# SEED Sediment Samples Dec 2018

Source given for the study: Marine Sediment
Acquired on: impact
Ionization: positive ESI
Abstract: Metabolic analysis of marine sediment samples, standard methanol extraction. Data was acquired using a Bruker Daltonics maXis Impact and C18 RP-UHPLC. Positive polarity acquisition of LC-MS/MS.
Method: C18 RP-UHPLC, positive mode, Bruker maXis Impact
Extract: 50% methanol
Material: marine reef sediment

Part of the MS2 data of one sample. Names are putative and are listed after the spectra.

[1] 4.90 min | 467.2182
149.0235   100% C8H5O3+; 166.0489   28% C8H8NO3+; 137.1328   25% C10H17+; 284.1652   16%; 302.1746   12% C18H24NO3+; 148.0388   10% C8H6NO2+; 150.0275   9%; 154.1587   9% C10H20N+; 449.2026   8%; 95.0856   7% C7H11+; 133.0278   5% C8H5O2+; 314.0703   4%; 178.0513   4%; 450.2104   4%; 296.0576   3%; 467.2207   3% precursor; 167.0484   3%; 303.1757   3%
[2] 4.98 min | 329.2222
105.0338   100% C7H5O+; 137.1316   86% C10H17+; 154.1574   32%; 95.0861   29% C7H11+; 122.0604   26% C7H8NO+; 208.1706   22%; 329.2199   18% precursor; 138.1355   9%; 106.0387   9%; 209.1712   6%; 81.0702   5% C6H9+; 69.0714   5%; 123.1191   4%; 84.0436   4% C4H6NO+
[3] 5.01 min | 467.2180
149.0229   100% C8H5O3+; 166.0493   36% C8H8NO3+; 137.1321   36% C10H17+; 284.1647   31% C18H22NO2+; 302.1745   11% C18H24NO3+; 148.0396   11% C8H6NO2+; 449.2056   11% C26H29N2O5+ loss of H2O; 150.0266   10%; 285.1676   10%; 467.2162   8% precursor; 95.0860   7% C7H11+; 178.0496   6% C9H8NO3+; 138.1353   4%; 314.0661   4% C16H12NO6+; 167.0524   4%; 81.0712   3%; 296.0555   3%; 303.1755   3%
[4] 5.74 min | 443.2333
443.2332   100% precursor; 399.1699   11% C25H23N2O3+ loss of C3H8; 400.1772   3% C25H24N2O3+•; 401.1788   1%; 413.1768   1%; 415.2002   1% C26H27N2O3+ loss of C2H4

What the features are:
1 (467.2182): Likely formula C26H30N2O6 ([M+H]+, ion C26H31N2O6+).
2 (329.2222): Likely formula C20H28N2O2 ([M+H]+, ion C20H29N2O2+). Class: Benzene and substituted derivatives.
Chance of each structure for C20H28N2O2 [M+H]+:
- C=CC(=O)NC1CC(C)(C)CC(C)(CNC(=O)c2ccccc2)C1 (in silico), p=17%
- something else, p=83%
3 (467.2180): Likely formula C26H30N2O6 ([M+H]+, ion C26H31N2O6+).
4 (443.2333): The ion is C28H31N2O3+. Class: Benzopyrans.
